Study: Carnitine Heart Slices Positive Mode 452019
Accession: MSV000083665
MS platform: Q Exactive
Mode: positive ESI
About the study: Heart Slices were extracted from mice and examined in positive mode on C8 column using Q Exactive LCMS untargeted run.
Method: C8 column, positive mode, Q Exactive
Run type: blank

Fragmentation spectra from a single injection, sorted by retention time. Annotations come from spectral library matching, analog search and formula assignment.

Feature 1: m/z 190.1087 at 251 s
m/z 67.030, 26 (C3H3N2+) | 73.065, 37 | 107.061, 73 (C6H7N2+) | 108.056, 33 (C5H6N3+) | 109.076, 25 (C6H9N2+) | 110.072, 29 (C5H8N3+) | 122.071, 24 (C6H8N3+) | 135.117, 45 | 148.087, 91 (C8H10N3+) | 149.082, 100 (C7H9N4+) | 150.103, 23 (C8H12N3+) | 172.087, 21 | 173.082, 23 (C9H9N4+) | 190.109, 94 (precursor)
Assignment: Ion formula C9H12N5+; adduct and structure open.

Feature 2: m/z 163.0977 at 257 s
m/z 54.035, 34 (C3H4N+) | 81.045, 36 (C4H5N2+) | 82.053, 27 | 83.061, 23 (C4H7N2+) | 95.061, 12 (C5H7N2+) | 120.056, 12 (C6H6N3+) | 121.063, 14 (C6H7N3+•) | 122.071, 65 (C6H8N3+) | 123.079, 29 (C6H9N3+•) | 124.087, 19 (C6H10N3+) | 135.104, 16 | 136.087, 17 (C7H10N3+) | 148.087, 14 | 163.098, 100 (precursor)
Assignment: Ion formula C8H11N4+; adduct and structure open.

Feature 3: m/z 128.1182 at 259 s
m/z 58.066, 6 (C3H8N+) | 59.061, 19 (C2H7N2+) | 68.050, 9 (C4H6N+) | 70.066, 45 (C4H8N+) | 83.061, 8 (C4H7N2+) | 84.081, 9 (C5H10N+) | 85.076, 17 (C4H9N2+) | 86.061, 9 | 109.076, 7 | 111.092, 100 (C6H11N2+) | 112.095, 6 | 126.066, 14 | 126.103, 21 | 128.118, 14 (precursor)
Assignment: Ion formula C6H14N3+; adduct and structure open.

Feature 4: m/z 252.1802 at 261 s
m/z 59.050, 91 (C3H7O+) | 67.055, 12 (C5H7+) | 73.029, 14 (C3H5O2+) | 73.065, 100 (C4H9O+) | 81.071, 14 (C6H9+) | 87.044, 57 (C4H7O2+) | 89.060, 12 (C4H9O2+) | 95.086, 24 (C7H11+) | 103.039, 14 (C4H7O3+) | 109.101, 12 (C8H13+) | 112.051, 19 | 131.107, 20 (C7H15O2+) | 223.977, 14 | 241.987, 21
Assignment: Likely formula C11H22O5 ([M+NH4]+, ion C11H26NO5+).

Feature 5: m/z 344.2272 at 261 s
m/z 55.055, 5 (C4H7+) | 70.066, 17 | 72.081, 4 | 83.086, 4 | 86.097, 11 | 87.044, 36 (C4H7O2+) | 89.060, 100 (C4H9O2+) | 95.086, 4 (C7H11+) | 133.086, 52 (C6H13O3+) | 177.112, 18 (C8H17O4+) | 240.232, 8 | 286.091, 4 | 327.200, 61 | 328.205, 11
Assignment: heptaethylene glycol, OCCOCCOCCOCCOCCOCCOCCO or a close isomer (C14H30O8, [M+NH4]+).
Structure candidates for C14H30O8 [M+NH4]+, most likely first: heptaethylene glycol, OCCOCCOCCOCCOCCOCCOCCO, p=0.46; something else, p=0.54

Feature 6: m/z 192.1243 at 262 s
m/z 83.061, 35 (C4H7N2+) | 95.061, 32 (C5H7N2+) | 109.076, 60 (C6H9N2+) | 110.072, 75 (C5H8N3+) | 111.092, 36 (C6H11N2+) | 112.087, 50 (C5H10N3+) | 134.071, 35 (C7H8N3+) | 135.044, 39 | 135.117, 36 | 136.087, 42 (C7H10N3+) | 149.082, 74 (C7H9N4+) | 150.102, 70 (C8H12N3+) | 151.098, 73 (C7H11N4+) | 192.124, 100 (precursor)
Assignment: Best ion formula, uncertain: C9H14N5+.

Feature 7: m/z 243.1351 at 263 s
m/z 57.071, 39 (C4H9+) | 67.055, 25 (C5H7+) | 69.045, 63 (C3H5N2+) | 69.071, 27 (C5H9+) | 70.066, 65 (C4H8N+) | 81.070, 38 (C6H9+) | 86.097, 34 | 95.086, 28 (C7H11+) | 112.051, 92 | 134.071, 27 (C7H8N3+) | 161.082, 100 (C8H9N4+) | 202.108, 61 (C10H12N5+) | 226.180, 76 | 243.136, 54 (precursor)
Assignment: Ion formula C12H15N6+; adduct and structure open. Another ion of the same compound would help confirm this.

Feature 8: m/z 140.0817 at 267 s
m/z 56.050, 10 (C3H6N+) | 57.045, 9 (C2H5N2+) | 58.029, 24 (C2H4NO+) | 69.045, 10 (C3H5N2+) | 70.066, 7 (C4H8N+) | 74.097, 10 | 95.061, 9 (C5H7N2+) | 97.076, 13 (C5H9N2+) | 98.072, 100 (C4H8N3+) | 99.056, 29 (C4H7N2O+) | 116.972, 18 | 122.071, 54 (C6H8N3+) | 138.103, 17 | 140.082, 63 (precursor)
Assignment: Likely formula C6H9N3O ([M+H]+, ion C6H10N3O+).

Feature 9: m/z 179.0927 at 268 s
m/z 56.014, 22 (C2H2NO+) | 68.050, 18 (C4H6N+) | 88.022, 18 | 91.055, 21 | 95.061, 44 (C5H7N2+) | 97.076, 17 (C5H9N2+) | 110.072, 26 (C5H8N3+) | 116.972, 25 | 119.049, 24 | 136.087, 44 (C7H10N3+) | 137.082, 100 (C6H9N4+) | 138.102, 23 | 139.988, 20 | 179.093, 29 (precursor)
Assignment: Ion formula C8H11N4O+; adduct and structure open.

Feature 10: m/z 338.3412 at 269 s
m/z 55.055, 34 (C4H7+) | 57.071, 38 (C4H9+) | 67.055, 18 (C5H7+) | 69.071, 56 (C5H9+) | 71.086, 22 (C5H11+) | 81.070, 30 (C6H9+) | 83.086, 44 (C6H11+) | 95.086, 27 (C7H11+) | 97.102, 34 (C7H13+) | 100.076, 15 (C5H10NO+) | 135.117, 13 (C10H15+) | 303.304, 17 (C22H39+) | 321.315, 30 (C22H41O+) | 338.341, 100 (precursor)
Assignment: [M+H]+ of FA 22:1 amide, C22H43NO; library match, given at the level the spectrum supports.

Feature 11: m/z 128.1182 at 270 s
m/z 58.066, 9 (C3H8N+) | 59.061, 21 (C2H7N2+) | 68.050, 11 (C4H6N+) | 70.066, 51 (C4H8N+) | 81.045, 8 | 83.061, 7 (C4H7N2+) | 84.081, 10 (C5H10N+) | 85.076, 19 (C4H9N2+) | 86.060, 10 | 111.092, 100 (C6H11N2+) | 112.095, 7 | 126.066, 8 | 126.103, 22 | 128.118, 14 (precursor)
Assignment: Ion formula C6H14N3+; adduct and structure open.

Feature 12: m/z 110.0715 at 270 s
m/z 68.050, 12 (C4H6N+) | 69.045, 21 (C3H5N2+) | 70.066, 29 (C4H8N+) | 71.061, 5 (C3H7N2+) | 77.999, 4 | 83.061, 7 (C4H7N2+) | 85.076, 3 | 87.004, 4 | 88.005, 4 | 93.045, 3 (C5H5N2+) | 94.066, 3 | 95.024, 3 | 95.061, 3 | 110.072, 100
Assignment: Ion formula C5H8N3+; adduct and structure open.

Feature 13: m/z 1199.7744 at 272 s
m/z 107.049, 2 | 119.086, 1 | 121.101, 2 | 133.101, 1 | 161.132, 2 | 163.112, 3 | 164.115, 1 | 203.143, 18 (C14H19O+) | 204.146, 2 | 219.174, 80 (C15H23O+) | 220.177, 11 | 921.583, 8 (C56H82NaO9+) | 922.586, 4 | 1199.774, 100 (precursor)
Assignment: C73H108O12, seen as [M+Na]+; assigned to Antioxidant 1010, CC(C)(C)c1cc(CCC(=O)OCC(COC(=O)CCc2cc(C(C)(C)C)c(O)c(C(C)(C)C)c2)(COC(=O)CCc2cc(C(C)(C)C)c(O)c(C(C)(C)C)c2)COC(=O)CCc2cc(C(C)(C)C)c(O)c(C(C)(C)C)c2)cc(C(C)(C)C)c1O.
Structure candidates for C73H108O12 [M+Na]+, most likely first: Antioxidant 1010, CC(C)(C)c1cc(CCC(=O)OCC(COC(=O)CCc2cc(C(C)(C)C)c(O)c(C(C)(C)C)c2)(COC(=O)CCc2cc(C(C)(C)C)c(O)c(C(C)(C)C)c2)COC(=O)CCc2cc(C(C)(C)C)c(O)c(C(C)(C)C)c2)cc(C(C)(C)C)c1O, p=0.95; something else, p=0.05

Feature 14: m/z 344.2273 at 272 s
m/z 57.071, 8 (C4H9+) | 69.071, 4 (C5H9+) | 70.066, 18 | 80.948, 4 | 81.071, 4 | 87.045, 30 (C4H7O2+) | 88.076, 4 | 89.060, 100 (C4H9O2+) | 95.086, 4 (C7H11+) | 131.070, 4 (C6H11O3+) | 133.086, 58 (C6H13O3+) | 177.112, 19 (C8H17O4+) | 327.201, 55 (C14H31O8+) | 328.206, 4
Assignment: heptaethylene glycol, OCCOCCOCCOCCOCCOCCOCCO or a close isomer (C14H30O8, [M+NH4]+).
Structure candidates for C14H30O8 [M+NH4]+, most likely first: heptaethylene glycol, OCCOCCOCCOCCOCCOCCOCCO, p=0.46; something else, p=0.54

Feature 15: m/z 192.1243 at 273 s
m/z 68.050, 29 (C4H6N+) | 83.061, 33 (C4H7N2+) | 109.076, 57 (C6H9N2+) | 110.072, 74 (C5H8N3+) | 111.092, 37 (C6H11N2+) | 112.087, 48 (C5H10N3+) | 124.087, 28 (C6H10N3+) | 134.071, 28 (C7H8N3+) | 135.117, 30 | 136.087, 41 (C7H10N3+) | 149.082, 68 (C7H9N4+) | 150.102, 50 (C8H12N3+) | 151.098, 61 (C7H11N4+) | 192.124, 100 (precursor)
Assignment: Best ion formula, uncertain: C9H14N5+.

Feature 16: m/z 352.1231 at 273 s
m/z 57.071, 72 (C4H9+) | 59.050, 63 (C3H7O+) | 60.045, 53 (C2H6NO+) | 87.044, 68 (C4H7O2+) | 89.060, 62 (C4H9O2+) | 101.060, 50 (C5H9O2+) | 103.076, 59 (C5H11O2+) | 121.029, 57 (C7H5O2+) | 151.039, 88 (C8H7O3+) | 179.034, 99 (C9H7O4+) | 274.091, 84 | 316.103, 100 (C13H18NO8+) | 334.112, 60 (C13H20NO9+) | 350.188, 61
Assignment: Ion formula C13H22NO10+; adduct and structure open. Likely class: Organooxygen compounds.

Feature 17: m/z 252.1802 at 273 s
m/z 59.050, 100 (C3H7O+) | 73.029, 12 (C3H5O2+) | 73.065, 89 (C4H9O+) | 81.070, 23 (C6H9+) | 87.044, 56 (C4H7O2+) | 89.060, 11 (C4H9O2+) | 95.086, 20 (C7H11+) | 112.051, 20 | 117.091, 12 (C6H13O2+) | 131.107, 15 (C7H15O2+) | 196.966, 12 | 223.976, 16 | 241.987, 30 | 250.178, 12
Assignment: Likely formula C11H22O5 ([M+NH4]+, ion C11H26NO5+).

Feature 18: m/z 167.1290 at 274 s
m/z 56.050, 10 (C3H6N+) | 59.061, 10 (C2H7N2+) | 69.045, 8 (C3H5N2+) | 83.061, 20 (C4H7N2+) | 84.081, 8 (C5H10N+) | 107.061, 10 (C6H7N2+) | 109.076, 18 (C6H9N2+) | 111.092, 14 (C6H11N2+) | 124.087, 83 (C6H10N3+) | 125.082, 100 (C5H9N4+) | 148.087, 10 | 150.102, 13 (C8H12N3+) | 165.113, 16 | 167.129, 17 (precursor)
Assignment: Ion formula C8H15N4+; adduct and structure open.

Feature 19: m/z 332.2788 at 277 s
m/z 58.066, 24 | 69.070, 26 (C5H9+) | 79.055, 21 (C6H7+) | 91.055, 56 (C7H7+) | 93.070, 28 (C7H9+) | 95.086, 55 (C7H11+) | 107.086, 37 (C8H11+) | 109.101, 41 (C8H13+) | 121.101, 31 (C9H13+) | 135.117, 100 (C10H15+) | 153.127, 30 (C10H17O+) | 191.179, 49 | 274.092, 28 | 314.085, 47
Assignment: Ion formula C18H38NO4+; adduct and structure open.

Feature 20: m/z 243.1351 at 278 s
m/z 69.045, 64 (C3H5N2+) | 69.071, 26 (C5H9+) | 70.066, 57 (C4H8N+) | 81.070, 39 (C6H9+) | 86.097, 40 | 95.086, 32 (C7H11+) | 112.050, 63 | 161.082, 100 (C8H9N4+) | 200.093, 28 (C10H10N5+) | 201.112, 29 | 202.109, 85 (C10H12N5+) | 226.181, 55 | 241.118, 28 | 243.135, 87 (precursor)
Assignment: Ion formula C12H15N6+; adduct and structure open. Another ion of the same compound would help confirm this.

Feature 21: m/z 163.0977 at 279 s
m/z 54.035, 51 (C3H4N+) | 81.045, 54 (C4H5N2+) | 82.053, 41 | 83.061, 18 (C4H7N2+) | 95.061, 17 (C5H7N2+) | 120.056, 19 (C6H6N3+) | 121.063, 18 (C6H7N3+•) | 122.071, 80 (C6H8N3+) | 123.079, 32 (C6H9N3+•) | 124.087, 14 (C6H10N3+) | 136.087, 24 (C7H10N3+) | 148.087, 12 | 161.082, 15 | 163.098, 100 (precursor)
Assignment: Ion formula C8H11N4+; adduct and structure open.

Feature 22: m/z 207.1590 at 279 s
m/z 59.050, 23 (C3H7O+) | 73.065, 100 (C4H9O+) | 74.069, 4 | 83.061, 7 | 109.076, 4 | 112.087, 5 | 115.964, 4 | 116.053, 5 | 122.071, 4 | 124.087, 8 | 131.107, 5 (C7H15O2+) | 148.087, 7 | 163.098, 4 (C7H15O4+) | 165.113, 11 (C7H17O4+)
Assignment: Likely formula C10H22O4 ([M+H]+, ion C10H23O4+). Likely class: Organooxygen compounds.
Structure candidates for C10H22O4 [M+H]+, most likely first: COCC(C)OCC(C)OCC(C)O, p=0.19; 2-[2-(2-methoxypropoxy)propoxy]propan-1-ol, COC(C)COC(C)COC(C)CO, p=0.06; 3-[3-(3-methoxypropoxy)propoxy]propan-1-ol, COCCCOCCCOCCCO, p=0.05; something else, p=0.70

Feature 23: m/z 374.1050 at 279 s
m/z 73.029, 27 (C3H5O2+) | 89.060, 27 (C4H9O2+) | 95.086, 10 (C7H11+) | 133.086, 16 (C6H13O3+) | 171.014, 16 (C3H7O8+) | 185.029, 21 (C4H9O8+) | 283.263, 13 | 296.073, 12 | 314.085, 16 (C11H17NNaO8+) | 327.199, 11 | 356.095, 92 (C13H19NNaO9+) | 357.098, 13 | 372.247, 21 | 374.105, 100 (precursor)
Assignment: Likely formula C13H21NO10 ([M+Na]+, ion C13H21NNaO10+).
Structure candidates for C13H21NO10 [M+Na]+, most likely first: N-Acetyl-9-O-acetylneuraminic acid, CC(=O)NC1C(O)CC(O)(C(=O)O)OC1C(O)C(O)COC(C)=O, p=0.10; CC(=O)NC1C(C(O)C(O)CO)OC(O)(C(=O)O)CC1(O)C(C)=O, p=0.03; something else, p=0.87

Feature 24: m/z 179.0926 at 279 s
m/z 56.014, 22 (C2H2NO+) | 68.050, 15 (C4H6N+) | 88.022, 13 | 95.061, 37 (C5H7N2+) | 97.040, 14 (C4H5N2O+) | 97.076, 15 (C5H9N2+) | 110.072, 22 (C5H8N3+) | 116.972, 17 | 119.049, 16 | 136.087, 36 (C7H10N3+) | 137.082, 100 (C6H9N4+) | 138.102, 16 | 177.113, 14 | 179.093, 31 (precursor)
Assignment: Ion formula C8H11N4O+; adduct and structure open.

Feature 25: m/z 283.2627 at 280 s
m/z 55.055, 16 (C4H7+) | 57.071, 24 (C4H9+) | 69.070, 31 (C5H9+) | 71.086, 15 (C5H11+) | 73.029, 25 (C3H5O2+) | 81.070, 19 (C6H9+) | 83.086, 17 (C6H11+) | 89.060, 100 | 95.086, 14 (C7H11+) | 133.086, 46 | 134.097, 14 | 152.057, 20 | 177.112, 15 | 239.148, 17
Assignment: Ion formula C18H35O2+; adduct and structure open.

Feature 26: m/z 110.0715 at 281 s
m/z 68.050, 12 (C4H6N+) | 69.045, 23 (C3H5N2+) | 70.066, 28 (C4H8N+) | 71.061, 3 (C3H7N2+) | 83.061, 7 (C4H7N2+) | 85.076, 3 | 87.004, 4 | 88.005, 9 | 93.045, 4 (C5H5N2+) | 94.065, 2 | 95.024, 5 | 95.061, 4 | 108.081, 3 | 110.072, 100
Assignment: Ion formula C5H8N3+; adduct and structure open.

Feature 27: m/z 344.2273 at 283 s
m/z 69.071, 4 | 70.004, 4 | 70.066, 8 | 72.081, 4 | 86.097, 4 | 87.045, 26 (C4H7O2+) | 89.060, 100 (C4H9O2+) | 95.086, 7 (C7H11+) | 131.070, 4 (C6H11O3+) | 133.086, 57 (C6H13O3+) | 177.112, 20 (C8H17O4+) | 281.074, 6 | 327.201, 55 (C14H31O8+) | 328.203, 10
Assignment: heptaethylene glycol, OCCOCCOCCOCCOCCOCCOCCO or a close isomer (C14H30O8, [M+NH4]+).
Structure candidates for C14H30O8 [M+NH4]+, most likely first: heptaethylene glycol, OCCOCCOCCOCCOCCOCCOCCO, p=0.46; something else, p=0.54

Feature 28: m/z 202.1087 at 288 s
m/z 68.050, 9 (C4H6N+) | 79.030, 9 (C4H3N2+) | 93.045, 13 (C5H5N2+) | 95.061, 11 (C5H7N2+) | 120.056, 27 (C6H6N3+) | 122.071, 11 (C6H8N3+) | 134.071, 15 (C7H8N3+) | 138.055, 8 | 161.082, 100 (C8H9N4+) | 162.089, 13 | 163.098, 9 (C8H11N4+) | 175.097, 9 (C9H11N4+) | 179.093, 10 | 202.109, 58 (precursor)
Assignment: Ion formula C10H12N5+; adduct and structure open.

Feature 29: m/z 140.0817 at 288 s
m/z 56.050, 12 (C3H6N+) | 57.045, 9 (C2H5N2+) | 58.029, 29 (C2H4NO+) | 69.045, 7 (C3H5N2+) | 70.066, 7 (C4H8N+) | 83.061, 6 (C4H7N2+) | 95.061, 9 (C5H7N2+) | 97.076, 13 (C5H9N2+) | 98.072, 100 (C4H8N3+) | 99.056, 30 (C4H7N2O+) | 116.972, 16 | 122.071, 57 (C6H8N3+) | 138.103, 15 | 140.082, 61 (precursor)
Assignment: Likely formula C6H9N3O ([M+H]+, ion C6H10N3O+).

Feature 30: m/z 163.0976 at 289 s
m/z 54.035, 57 (C3H4N+) | 81.045, 55 (C4H5N2+) | 82.053, 40 | 83.061, 21 (C4H7N2+) | 95.061, 18 (C5H7N2+) | 120.056, 18 (C6H6N3+) | 121.064, 19 (C6H7N3+•) | 122.071, 80 (C6H8N3+) | 123.079, 34 (C6H9N3+•) | 124.087, 13 (C6H10N3+) | 136.087, 24 (C7H10N3+) | 148.086, 12 | 161.082, 14 | 163.098, 100 (precursor)
Assignment: Ion formula C8H11N4+; adduct and structure open.

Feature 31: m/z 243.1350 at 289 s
m/z 69.045, 52 (C3H5N2+) | 70.066, 49 (C4H8N+) | 81.070, 32 (C6H9+) | 86.097, 27 | 95.061, 30 (C5H7N2+) | 95.086, 27 (C7H11+) | 112.051, 47 | 120.056, 31 (C6H6N3+) | 134.071, 31 (C7H8N3+) | 161.082, 100 (C8H9N4+) | 201.114, 30 (C11H13N4+) | 202.109, 92 (C10H12N5+) | 226.180, 27 | 243.135, 52 (precursor)
Assignment: Ion formula C12H15N6+; adduct and structure open. Another ion of the same compound would help confirm this.

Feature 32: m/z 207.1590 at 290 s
m/z 56.050, 5 | 59.050, 23 (C3H7O+) | 73.065, 100 (C4H9O+) | 83.061, 8 | 95.061, 5 | 97.076, 6 | 112.087, 6 | 115.964, 5 | 116.053, 6 | 122.071, 5 | 124.087, 11 | 148.087, 9 | 163.098, 6 (C7H15O4+) | 165.113, 15 (C7H17O4+)
Assignment: Likely formula C10H22O4 ([M+H]+, ion C10H23O4+). Likely class: Organooxygen compounds.
Structure candidates for C10H22O4 [M+H]+, most likely first: COCC(C)OCC(C)OCC(C)O, p=0.19; 2-[2-(2-methoxypropoxy)propoxy]propan-1-ol, COC(C)COC(C)COC(C)CO, p=0.06; 3-[3-(3-methoxypropoxy)propoxy]propan-1-ol, COCCCOCCCOCCCO, p=0.05; something else, p=0.70

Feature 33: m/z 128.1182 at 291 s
m/z 58.066, 7 (C3H8N+) | 59.061, 17 (C2H7N2+) | 68.050, 10 (C4H6N+) | 70.066, 48 (C4H8N+) | 81.045, 7 | 83.061, 7 (C4H7N2+) | 84.081, 8 (C5H10N+) | 85.076, 16 (C4H9N2+) | 86.060, 9 | 111.092, 100 (C6H11N2+) | 112.095, 8 | 126.066, 7 | 126.103, 20 | 128.118, 15 (precursor)
Assignment: Ion formula C6H14N3+; adduct and structure open.
